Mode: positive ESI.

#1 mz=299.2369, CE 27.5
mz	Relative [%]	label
67.0549	15	C5H7+
79.0547	20	C6H7+
81.0704	38	C6H9+
85.0652	21	C5H9O+
91.0547	18	C7H7+
93.0702	33	C7H9+
95.0857	36	C7H11+
105.0701	35	C8H9+
107.0857	33	C8H11+
109.1015	16	C8H13+
119.0854	25	C9H11+
121.1012	26	C9H13+
131.0852	26	C10H11+
133.1009	38	C10H13+
143.0852	15	C11H11+
145.1010	100	C11H13+
147.1164	18	C11H15+
157.1009	21	C12H13+
159.1165	39	C12H15+
171.1164	20	C13H15+
173.1322	17	C13H17+
185.1320	17	C14H17+
211.1472	17
225.1629	18
253.1950	16	C19H25+ (C2H6O lost)
271.2047	56
281.2257	56	C21H29+ (H2O lost)
299.2361	81	precursor
ID: The ion is C21H31O+. Likely class: Steroids and steroid derivatives.
Chance of each structure: 36% 5beta-pregnan-3,20-dione, CC(=O)C1CCC2C3CCC4CC(=O)CCC4(C)C3CCC12C as [M+H-H2O]+; 4% CC1=CCC2=C3CCC4CC(=O)CCC4(C)C3CCC2(C)C1 as [M+H]+; 4% C=C=C1CCC2C3CC=C4CC(O)CCC4(C)C3CCC12C as [M+H]+; 56% something else

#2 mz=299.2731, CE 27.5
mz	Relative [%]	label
55.0550	19	C4H7+
67.0549	23	C5H7+
69.0705	23	C5H9+
79.0547	11	C6H7+
81.0704	40	C6H9+
91.0546	9	C7H7+
93.0702	24	C7H9+
95.0858	90	C7H11+
97.1014	9	C7H13+
105.0701	25	C8H9+
107.0857	30	C8H11+
109.1014	40	C8H13+
119.0855	24	C9H11+
121.1011	23	C9H13+
123.1168	15	C9H15+
133.1010	20	C10H13+
135.1168	14	C10H15+
145.1010	9	C11H13+
147.1166	24	C11H15+
149.1323	13	C11H17+
161.1322	25	C12H17+
175.1479	9	C13H19+
189.1636	18	C14H21+
191.1793	10	C14H23+
201.1635	11	C15H21+ (C7H14 lost)
203.1791	17	C15H23+ (C7H12 lost)
217.1946	10	C16H25+ (C6H10 lost)
299.2727	100	precursor
ID: The ion is C22H35+.

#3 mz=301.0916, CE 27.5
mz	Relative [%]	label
65.0393	5	C5H5+
85.0289	2
111.0444	2
121.0284	100	C7H5O2+
139.0388	44	C7H7O3+
ID: Formula only (level 4): C13H16O8, [M+H]+.

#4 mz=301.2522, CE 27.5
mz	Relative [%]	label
67.0549	29	C5H7+
71.0497	16	C4H7O+
79.0547	24	C6H7+
81.0704	60	C6H9+
83.0861	15	C6H11+
91.0544	19	C7H7+
93.0702	42	C7H9+
95.0857	67	C7H11+
105.0701	38	C8H9+
107.0857	50	C8H11+
109.1014	36	C8H13+
119.0857	29	C9H11+
121.1010	24	C9H13+
131.0855	17	C10H11+
133.1010	30	C10H13+
135.1165	40	C10H15+
145.1010	20	C11H13+
147.1166	36	C11H15+
149.1322	21	C11H17+
159.1165	24	C12H15+
161.1323	25	C12H17+
173.1321	25	C13H17+
187.1480	20	C14H19+
189.1633	26	C14H21+
201.1633	18	C15H21+
227.1793	19	C17H23+ (C4H10O lost)
283.2412	100	C21H31+ (H2O lost)
301.2517	92	precursor
ID: The ion is C21H33O+. Likely class: Steroids and steroid derivatives.

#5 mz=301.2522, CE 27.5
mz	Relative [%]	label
67.0549	26	C5H7+
79.0548	21	C6H7+
81.0704	58	C6H9+
91.0545	17	C7H7+
93.0702	38	C7H9+
95.0858	58	C7H11+
105.0700	36	C8H9+
107.0857	47	C8H11+
109.1015	36	C8H13+
119.0856	32	C9H11+
121.1012	35	C9H13+
131.0853	17	C10H11+
133.1010	28	C10H13+
135.1165	30	C10H15+
145.1011	23	C11H13+
147.1167	45	C11H15+
149.1325	21	C11H17+
159.1168	20	C12H15+
161.1321	22	C12H17+
165.1270	19	C11H17O+
173.1323	28	C13H17+
175.1478	15	C13H19+
187.1485	16	C14H19+
189.1631	20	C14H21+
201.1638	21	C15H21+
227.1791	18	C17H23+ (C4H10O lost)
283.2413	100	C21H31+ (H2O lost)
301.2520	84	precursor
ID: The ion is C21H33O+. Likely class: Steroids and steroid derivatives.

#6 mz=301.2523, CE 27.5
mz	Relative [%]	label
55.0550	15	C4H7+
67.0550	18	C5H7+
79.0547	16	C6H7+
81.0704	52	C6H9+
91.0546	22	C7H7+
93.0702	41	C7H9+
95.0858	45	C7H11+
105.0701	46	C8H9+
107.0858	39	C8H11+
109.1014	28	C8H13+
119.0856	37	C9H11+
121.1012	40	C9H13+
123.1168	17	C9H15+
131.0853	18	C10H11+
133.1010	40	C10H13+
135.1165	18	C10H15+
145.1011	38	C11H13+
147.1167	63	C11H15+
159.1165	26	C12H15+
163.1114	13	C11H15O+
165.1271	56	C11H17O+
173.1322	16	C13H17+
175.1481	18	C13H19+
187.1477	22	C14H19+
189.1632	15	C14H21+
213.1634	18	C16H21+ (C5H12O lost)
283.2413	100	C21H31+ (H2O lost)
301.2527	52	precursor
ID: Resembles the [M+H-H2O]+ spectrum of Androsterone (CC12CCC3C(CCC4CC(O)CCC43C)C1CCC2=O, m/z 273.2213); the precursor differs by +C2H4. That gives C21H33O+.

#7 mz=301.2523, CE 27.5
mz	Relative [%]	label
55.0550	18	C4H7+
67.0549	25	C5H7+
79.0549	19	C6H7+
81.0704	53	C6H9+
91.0545	25	C7H7+
93.0702	52	C7H9+
95.0859	52	C7H11+
105.0702	58	C8H9+
107.0859	50	C8H11+
109.1015	38	C8H13+
119.0857	47	C9H11+
121.1012	50	C9H13+
123.1171	23	C9H15+
131.0853	21	C10H11+
133.1009	60	C10H13+
135.1170	16	C10H15+
145.1011	51	C11H13+
147.1166	76	C11H15+
151.1115	30	C10H15O+
159.1167	25	C12H15+
161.1331	16	C12H17+
163.1113	29	C11H15O+
165.1272	93	C11H17O+
173.1325	23	C13H17+
175.1483	15	C13H19+
187.1477	28	C14H19+
283.2416	100	C21H31+ (H2O lost)
301.2521	53	precursor
ID: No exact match. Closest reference: Androsterone, CC12CCC3C(CCC4CC(O)CCC43C)C1CCC2=O ([M+H-H2O]+ 273.2213), shifted by +28.0313 (+C2H4). That gives C21H33O+. The link is tentative.

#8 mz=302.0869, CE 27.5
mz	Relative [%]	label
61.0292	2
69.0341	4	C4H5O+
85.0289	8	C4H5O2+
97.0286	3
140.0341	100	C6H6NO3+
302.0876	3	precursor
ID: The ion is C12H16NO8+.

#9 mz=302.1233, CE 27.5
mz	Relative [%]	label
61.0292	8	C2H5O2+
67.0549	11	C5H7+
69.0342	18	C4H5O+
72.0814	22	C4H10N+
79.0547	9	C6H7+
81.0340	11	C5H5O+
81.0704	14	C6H9+
85.0289	76	C4H5O2+
86.0969	31	C5H12N+
91.0547	8	C7H7+
97.0287	50	C5H5O2+
108.0810	25	C7H10N+
109.0287	12	C6H5O2+
122.0602	14	C7H8NO+
125.0596	11	C7H9O2+
126.0551	10	C6H8NO2+
127.0390	13	C6H7O3+
136.0757	35	C8H10NO+
140.0706	38	C7H10NO2+
150.0911	11	C9H12NO+
152.0705	30	C8H10NO2+
154.0861	13	C8H12NO2+
157.1332	9
164.0704	41	C9H10NO2+
178.0861	26	C10H12NO2+
182.0810	100	C9H12NO3+
206.0810	34	C11H12NO3+ (C2H8O4 lost)
248.0912	10	C13H14NO4+ (3 H2O lost)
ID: Likely formula C13H19NO7 ([M+H]+, ion C13H20NO7+).
Chance of each structure for C13H19NO7 [M+H]+: 35% CCC1=C(C)C(=O)N(C2OC(CO)C(O)C(O)C2O)C1=O; 65% something else

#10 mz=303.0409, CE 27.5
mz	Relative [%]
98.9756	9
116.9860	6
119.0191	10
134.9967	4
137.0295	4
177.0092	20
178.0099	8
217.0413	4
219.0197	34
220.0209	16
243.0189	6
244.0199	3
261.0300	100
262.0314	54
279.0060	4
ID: Not annotated.

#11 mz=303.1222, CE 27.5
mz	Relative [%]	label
79.0547	2
81.0703	2
91.0546	2
94.0416	4
122.0362	12	C7H6O2+•
137.0595	100	C8H9O2+
153.0696	2
181.0639	2
ID: Likely formula C17H18O5 ([M+H]+, ion C17H19O5+).

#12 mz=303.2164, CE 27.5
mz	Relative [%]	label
55.0185	9	C3H3O+
55.0550	100	C4H7+
67.0550	12	C5H7+
69.0705	56	C5H9+
79.0547	20	C6H7+
81.0704	23	C6H9+
83.0496	3
83.0860	67	C6H11+
91.0545	4
93.0702	11	C7H9+
95.0856	12	C7H11+
97.0652	3
97.1014	54	C7H13+
104.9922	3
107.0857	16	C8H11+
109.1014	3
111.0807	14	C7H11O+
121.1012	4
125.0960	51	C8H13O+
129.0905	12	C7H13O2+
133.1008	4
139.1116	7	C9H15O+
143.1068	13	C8H15O2+
175.0963	8	C8H15O4+
189.1120	11	C9H17O4+
249.1849	3
267.1949	26	C16H27O3+ (2 H2O lost)
285.2049	9
ID: Likely formula C16H30O5 ([M+H]+, ion C16H31O5+).
Chance of each structure for C16H30O5 [M+H]+: 10% 8-(8-hydroxyoctanoyloxy)octanoic acid, O=C(O)CCCCCCCOC(=O)CCCCCCCO; 90% something else

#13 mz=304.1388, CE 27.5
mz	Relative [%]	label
107.0494	100	C7H7O+
ID: The ion is C13H22NO7+. Likely class: Organooxygen compounds.

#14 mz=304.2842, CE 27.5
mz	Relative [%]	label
55.0550	9	C4H7+
57.0707	16	C4H9+
58.0658	2
67.0548	14	C5H7+
69.0705	8	C5H9+
70.0658	29
71.0860	4	C5H11+
79.0547	5	C6H7+
81.0704	23	C6H9+
83.0859	6	C6H11+
87.0446	4	C4H7O2+
88.0761	38
91.0546	2
93.0702	4	C7H9+
95.0857	11	C7H11+
97.1015	4	C7H13+
99.0807	9	C6H11O+
102.0916	24
105.0702	1
109.1015	7	C8H13+
115.0754	4	C6H11O2+
121.1009	1
125.0958	2
173.1163	2
242.2474	67	C15H32NO+ (C2H6O2 lost)
251.1999	4
286.2736	5	C17H36NO2+ (H2O lost)
304.2840	100	precursor
ID: The ion is C17H38NO3+.

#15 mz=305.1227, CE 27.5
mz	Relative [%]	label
53.0393	5
55.0186	3
57.0343	5	C3H5O+
61.0291	8	C2H5O2+
69.0342	19	C4H5O+
69.0705	5	C5H9+
79.0547	37	C6H7+
81.0340	5	C5H5O+
81.0703	15	C6H9+
85.0289	59	C4H5O2+
92.0899	4
95.0493	5	C6H7O+
97.0287	13	C5H5O2+
97.0651	29	C6H9O+
107.0494	6	C7H7O+
109.0288	5	C6H5O2+
125.0596	38	C7H9O2+
127.0388	8	C6H7O3+
143.0701	100	C7H11O3+
145.0495	3	C6H9O4+
ID: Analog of 4,4-dimethyl-3-[(2S,3R,4S,5S,6R)-3,4,5-trihydroxy-6-(hydroxymethyl)oxan-2-yl]oxyoxolan-2-one (CC1(C)COC(=O)C1OC1OC(CO)C(O)C(O)C1O); mass difference +12.0000, +C. So [M+H]+ of C13H20O8. Treat the relationship as a lead only.

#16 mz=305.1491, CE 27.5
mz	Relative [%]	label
91.0545	3
93.0702	3
108.0810	2
122.0598	2
124.0757	8	C7H10NO+
136.0755	100	C8H10NO+
152.0704	11	C8H10NO2+
164.0703	52	C9H10NO2+
182.0811	7	C9H12NO3+
287.1383	3
ID: The ion is C16H21N2O4+. Likely class: Pyridines and derivatives.

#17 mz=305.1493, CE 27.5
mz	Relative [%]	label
91.0546	4
93.0703	3
122.0600	3
124.0757	10	C7H10NO+
136.0756	100	C8H10NO+
152.0705	12	C8H10NO2+
164.0704	52	C9H10NO2+
182.0812	6	C9H12NO3+
287.1383	4	C16H19N2O3+ (H2O lost)
ID: The ion is C16H21N2O4+. Likely class: Pyridines and derivatives.

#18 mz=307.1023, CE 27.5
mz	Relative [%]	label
53.0394	22	C4H5+
55.0185	9	C3H3O+
56.9654	6
57.0343	14	C3H5O+
61.0290	9	C2H5O2+
69.0341	29	C4H5O+
69.0704	10	C5H9+
71.0498	27	C4H7O+
81.0340	100	C5H5O+
81.0704	6	C6H9+
85.0288	53	C4H5O2+
85.0652	24	C5H9O+
95.0495	13	C6H7O+
97.0287	53	C5H5O2+
97.0649	14	C6H9O+
98.0365	11
99.0443	34	C5H7O2+
109.0286	68	C6H5O2+
113.0598	58	C6H9O2+
115.0754	25	C6H11O2+
127.0389	95	C6H7O3+
127.0752	8	C7H11O2+
141.0545	39	C7H9O3+
145.0497	13	C6H9O4+
145.0858	8	C7H13O3+
186.0756	6
209.1016	22	C8H17O6+ (C4H2O3 lost)
283.0698	8
ID: Best ion formula, uncertain: C12H19O9+.

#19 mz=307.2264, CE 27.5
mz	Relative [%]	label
55.0551	21	C4H7+
57.0343	40	C3H5O+
67.0549	38	C5H7+
69.0705	12	C5H9+
79.0548	60	C6H7+
81.0704	100	C6H9+
83.0859	10	C6H11+
85.0653	11	C5H9O+
91.0546	54	C7H7+
93.0702	48	C7H9+
95.0495	8	C6H7O+
95.0859	31	C7H11+
105.0701	37	C8H9+
107.0493	9	C7H7O+
107.0858	19	C8H11+
109.0650	31	C7H9O+
109.1015	14	C8H13+
117.0698	14	C9H9+
119.0855	30	C9H11+
121.1011	18	C9H13+
131.0853	23	C10H11+
133.1012	15	C10H13+
145.1008	13	C11H13+
147.1170	8	C11H15+
159.1167	9	C12H15+
185.1325	7
219.1741	88	C15H23O+ (C4H8O2 lost)
275.2000	25	C18H27O2+ (CH4O lost)
ID: The ion is C19H31O3+.

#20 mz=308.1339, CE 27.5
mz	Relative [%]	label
55.0550	20	C4H7+
57.0343	6	C3H5O+
61.0290	4	C2H5O2+
69.0342	14	C4H5O+
70.0658	33	C4H8N+
71.0134	6	C3H3O2+
71.0497	4
73.0290	3
82.0656	30	C5H8N+
84.0813	18	C5H10N+
85.0289	18	C4H5O2+
97.0289	7	C5H5O2+
100.0760	74	C5H10NO+
110.0603	41	C6H8NO+
115.0756	3
128.0706	43	C6H10NO2+
130.0860	4
146.0810	100	C6H12NO3+
308.1318	3	precursor
ID: Likely formula C12H21NO8 ([M+H]+, ion C12H22NO8+).

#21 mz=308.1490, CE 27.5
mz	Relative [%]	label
55.0550	5	C4H7+
67.0549	2
81.0704	5	C6H9+
83.0860	3
95.0495	17	C6H7O+
97.0524	2
98.0604	3
98.0966	2
108.0811	5	C7H10N+
109.0649	8	C7H9O+
123.0440	13	C7H7O2+
126.0913	100	C7H12NO+
140.0467	5
155.0699	5	C8H11O3+
183.0650	5	C9H11O4+
ID: The ion is C16H22NO5+.

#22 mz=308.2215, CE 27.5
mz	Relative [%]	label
94.0417	2
122.0362	9
137.0595	100	C8H9O2+
ID: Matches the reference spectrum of Dihydrocapsaicin. Formula C18H29NO3, ion [M+H]+, structure COc1cc(CNC(=O)CCCCCCC(C)C)ccc1O. The isomer n-vanillyldecanamide (CCCCCCCCCC(=O)NCc1ccc(O)c(OC)c1) fits about as well. Class: Benzenoids / Phenols.

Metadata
Species named by the depositors: Crataegus pinnatifida
Mass spectrometer: Q Exactive
Study: Reference metabolome of Crataegus pinnatifida, several tissues, redundant spectra removed
